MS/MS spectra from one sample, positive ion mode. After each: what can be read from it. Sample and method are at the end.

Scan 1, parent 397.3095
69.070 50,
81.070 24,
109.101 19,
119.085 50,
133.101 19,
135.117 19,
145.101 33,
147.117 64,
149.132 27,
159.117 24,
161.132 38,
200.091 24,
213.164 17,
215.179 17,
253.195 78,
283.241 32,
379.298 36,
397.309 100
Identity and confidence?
The ion is C27H41O2+. Confidence 1.00. Retention time: 8.2 min.
Assigned peaks: m/z 397.309 precursor | m/z 379.298 C27H39O+ (H2O lost) | m/z 283.241 C21H31+ | m/z 253.195 C19H25+ | m/z 215.179 C16H23+ | m/z 213.164 C16H21+ | m/z 161.132 C12H17+ | m/z 159.117 C12H15+ | m/z 149.132 C11H17+ | m/z 147.117 C11H15+ | m/z 145.101 C11H13+ | m/z 135.117 C10H15+ | m/z 133.101 C10H13+ | m/z 119.085 C9H11+ | m/z 109.101 C8H13+ | m/z 81.070 C6H9+ | m/z 69.070 C5H9+

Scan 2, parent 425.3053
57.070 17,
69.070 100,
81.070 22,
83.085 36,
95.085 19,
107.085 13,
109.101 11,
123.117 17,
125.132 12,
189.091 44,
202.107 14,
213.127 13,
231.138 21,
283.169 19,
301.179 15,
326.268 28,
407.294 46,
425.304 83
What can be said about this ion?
The ion is C28H41O3+. Confidence 1.00. Retention time: 8.3 min.
Assigned peaks: m/z 425.304 precursor | m/z 407.294 C28H39O2+ (H2O lost) | m/z 301.179 C19H25O3+ | m/z 283.169 C19H23O2+ | m/z 231.138 C15H19O2+ | m/z 213.127 C15H17O+ | m/z 189.091 C12H13O2+ | m/z 125.132 C9H17+ | m/z 123.117 C9H15+ | m/z 109.101 C8H13+ | m/z 107.085 C8H11+ | m/z 95.085 C7H11+ | m/z 83.085 C6H11+ | m/z 81.070 C6H9+ | m/z 69.070 C5H9+ | m/z 57.070 C4H9+

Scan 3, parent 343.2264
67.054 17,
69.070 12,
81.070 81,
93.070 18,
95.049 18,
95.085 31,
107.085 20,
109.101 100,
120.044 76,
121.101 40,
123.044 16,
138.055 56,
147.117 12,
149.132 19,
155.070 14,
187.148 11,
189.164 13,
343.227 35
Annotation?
The ion is C22H31O3+. Likely class: Prenol lipids. Confidence 1.00. Retention time: 8.2 min.
Assigned peaks: m/z 343.227 precursor | m/z 189.164 C14H21+ | m/z 187.148 C14H19+ | m/z 155.070 C8H11O3+ | m/z 149.132 C11H17+ | m/z 147.117 C11H15+ | m/z 123.044 C7H7O2+ | m/z 109.101 C8H13+ | m/z 107.085 C8H11+ | m/z 95.085 C7H11+ | m/z 95.049 C6H7O+ | m/z 93.070 C7H9+ | m/z 81.070 C6H9+ | m/z 69.070 C5H9+ | m/z 67.054 C5H7+

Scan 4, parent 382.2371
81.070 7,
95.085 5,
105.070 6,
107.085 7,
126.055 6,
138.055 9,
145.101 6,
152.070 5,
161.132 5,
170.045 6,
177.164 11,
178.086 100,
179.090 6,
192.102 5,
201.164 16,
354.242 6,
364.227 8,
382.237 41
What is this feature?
The ion is C24H32NO3+. Confidence 1.00. Retention time: 8.3 min.
Assigned peaks: m/z 382.237 precursor | m/z 364.227 C24H30NO2+ (H2O lost) | m/z 354.242 C23H32NO2+ (CO lost) | m/z 201.164 C15H21+ | m/z 192.102 C11H14NO2+ | m/z 178.086 C10H12NO2+ | m/z 177.164 C13H21+ | m/z 161.132 C12H17+ | m/z 152.070 C8H10NO2+ | m/z 145.101 C11H13+ | m/z 138.055 C7H8NO2+ | m/z 126.055 C6H8NO2+ | m/z 107.085 C8H11+ | m/z 105.070 C8H9+ | m/z 95.085 C7H11+ | m/z 81.070 C6H9+

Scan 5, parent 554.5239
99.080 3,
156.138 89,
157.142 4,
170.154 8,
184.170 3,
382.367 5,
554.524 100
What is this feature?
Best formula C33H67N3O3 as [M+H]+; not identified further. Retention time: 8.2 min.
Assigned peaks: m/z 554.524 precursor | m/z 382.367 C24H48NO2+ | m/z 170.154 C10H20NO+ | m/z 156.138 C9H18NO+

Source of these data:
Organism or sample type: Alternaria
Acquired on: Q Exactive
Study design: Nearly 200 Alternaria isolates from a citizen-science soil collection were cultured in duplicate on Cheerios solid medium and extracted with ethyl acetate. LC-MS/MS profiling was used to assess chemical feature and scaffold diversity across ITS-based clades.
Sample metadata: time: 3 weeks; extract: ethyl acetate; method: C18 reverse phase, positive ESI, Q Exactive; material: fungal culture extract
Study: Chemical and Genetic Fungal Diversity
Keywords: LCMS, ALTERNARIA
